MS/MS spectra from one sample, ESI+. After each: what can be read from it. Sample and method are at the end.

Spectrum(title="F1", prec_mz=291.1773, charge="1+", mz=np.array([233.033, 219.056, 206.860, 179.072, 175.030, 161.061, 159.085, 158.086, 157.182, 157.145, 157.083, 157.045, 157.018, 129.023, 107.078, 90.981, 84.960]), rel_int=np.array([78, 98, 72, 72, 94, 98, 136, 144, 38, 36, 999, 142, 72, 82, 162, 120, 98]), annotation=["", "", "", "", "", "", "", "", "", "", "C6H14NaO3+ loss of C6H14O3", "", "", "", "", "", ""])
Annotation: Ion formula C12H28NaO6+; adduct and structure open. Another ion of the same compound would help confirm this. tR 0.8 min.

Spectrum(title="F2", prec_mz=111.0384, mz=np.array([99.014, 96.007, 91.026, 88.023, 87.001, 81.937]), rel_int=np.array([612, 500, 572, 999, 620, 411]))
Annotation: Unknown. tR 1.6 min.

Spectrum(title="F3", prec_mz=382.3170, charge="1+", mz=np.array([380.300, 363.230, 344.219, 338.928, 336.269, 327.029, 323.226, 323.015, 317.249, 313.222, 294.210, 243.078, 237.969, 229.114, 213.033, 203.066, 202.217, 197.007, 185.159, 184.151, 183.149, 179.170, 167.043, 157.085, 156.137, 155.106, 151.147]), rel_int=np.array([86, 66, 59, 80, 73, 69, 38, 73, 80, 90, 104, 45, 85, 28, 95, 38, 35, 100, 67, 245, 999, 133, 88, 204, 107, 71, 45]), annotation=["", "", "", "", "", "", "", "", "", "", "", "", "", "", "", "", "", "", "", "", "C10H19N2O+ loss of C10H21N3O", "", "", "", "C9H18NO+", "C9H15O2+", "C11H19+"])
Annotation: Ion formula C20H40N5O2+; adduct and structure open. Another ion of the same compound would help confirm this. tR 3.4 min.

Spectrum(title="F4", prec_mz=277.1283, charge="1+", mz=np.array([225.090, 213.072, 204.096, 203.092, 185.051, 159.052, 158.052, 157.049, 157.012, 144.097, 133.050, 129.018, 115.039, 111.008, 110.137, 101.058, 95.086]), rel_int=np.array([23, 27, 57, 253, 40, 20, 107, 999, 54, 25, 59, 101, 96, 32, 25, 22, 22]), annotation=["", "", "", "C9H15O5+ loss of C3H6O2", "", "", "", "C7H9O4+ loss of C5H12O3", "", "", "C5H9O4+ loss of C7H12O3", "C5H5O4+ loss of C7H16O3", "C5H7O3+ loss of C7H14O4", "", "", "", ""])
Annotation: Ion formula C12H21O7+; adduct and structure open. Likely class: Carboxylic acids and derivatives. tR 3.9 min.

Spectrum(title="F5", prec_mz=216.1970, charge="1+", mz=np.array([216.197, 210.807, 200.190, 200.171, 199.170, 198.185, 187.117, 155.143, 95.085, 85.100, 81.071]), rel_int=np.array([999, 5, 10, 6, 103, 48, 5, 49, 31, 7, 6]), annotation=["C12H26NO2+ (precursor)", "", "", "", "C12H23O2+ loss of NH3", "C12H24NO+ loss of H2O", "", "C10H19O+ loss of C2H7NO", "C7H11+ loss of C5H15NO2", "C6H13+ loss of C6H13NO2", ""])
Annotation: Ion formula C12H26NO2+; adduct and structure open. Likely class: Organonitrogen compounds. tR 4.7 min.

Spectrum(title="F6", prec_mz=139.1483, charge="1+", mz=np.array([139.148, 121.028, 102.970, 97.100, 84.087, 83.085, 81.070]), rel_int=np.array([171, 20, 74, 260, 206, 999, 101]), annotation=["C10H19+ (precursor)", "", "", "C7H13+ loss of C3H6", "", "C6H11+ loss of C4H8", "C6H9+ loss of C4H10"])
Annotation: Ion formula C10H19+; adduct and structure open. tR 5.1 min.
Candidates for C10H20O [M+H-H2O]+, with the chance of each: 2,7-dimethyloct-6-en-2-ol, CC(C)=CCCCC(C)(C)O: 8% | 1,2,4,4-tetramethylcyclohexan-1-ol, CC1CC(C)(C)CCC1(C)O: 5% | Menthol(-), CC1CCC(C(C)C)C(O)C1: 4% | something else: 83%

Spectrum(title="F7", prec_mz=285.2899, charge="1+", mz=np.array([285.290, 268.223, 267.195, 243.167, 242.808, 242.232, 241.234, 240.233, 240.151, 227.170, 225.221, 225.185, 222.105, 213.096, 197.191, 189.162, 183.176, 183.127, 183.102, 165.162, 163.160, 141.089, 135.118, 120.835, 114.079, 113.129, 113.060, 84.090]), rel_int=np.array([999, 14, 13, 12, 17, 19, 110, 590, 13, 15, 15, 13, 16, 22, 28, 15, 22, 17, 15, 24, 20, 15, 12, 17, 20, 16, 19, 14]), annotation=["C17H37N2O+ (precursor)", "", "", "", "", "", "", "C15H30NO+ loss of C2H7N", "", "", "", "", "", "", "C13H25O+ loss of C4H12N2", "", "", "", "", "", "", "", "", "", "", "", "", ""])
Annotation: Ion C17H37N2O+, likely [M+H]+ of C17H36N2O; structure open. tR 5.2 min.

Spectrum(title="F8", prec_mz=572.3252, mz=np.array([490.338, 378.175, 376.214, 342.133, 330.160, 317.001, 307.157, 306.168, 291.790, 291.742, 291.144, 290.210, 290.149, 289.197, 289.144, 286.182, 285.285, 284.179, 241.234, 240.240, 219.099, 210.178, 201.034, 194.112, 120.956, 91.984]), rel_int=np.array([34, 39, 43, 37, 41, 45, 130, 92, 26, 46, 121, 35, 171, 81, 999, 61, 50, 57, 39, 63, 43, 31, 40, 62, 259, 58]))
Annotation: Not annotated. tR 5.2 min.

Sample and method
Species named by the depositors: Homo sapiens
MS platform: maXis
Study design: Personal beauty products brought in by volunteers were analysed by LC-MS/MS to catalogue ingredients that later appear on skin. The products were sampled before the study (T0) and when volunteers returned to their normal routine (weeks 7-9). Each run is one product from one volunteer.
Preparation in this study: Products extracted in 50:50 ethanol/water, dried, resuspended with internal standards (fluconazole, amitriptyline); UPLC C18 column, maXis Q-TOF, positive ESI, data-dependent MS/MS, m/z 80-2000.
Method: UPLC-Q-TOF maXis positive mode
Material: personal beauty product
Data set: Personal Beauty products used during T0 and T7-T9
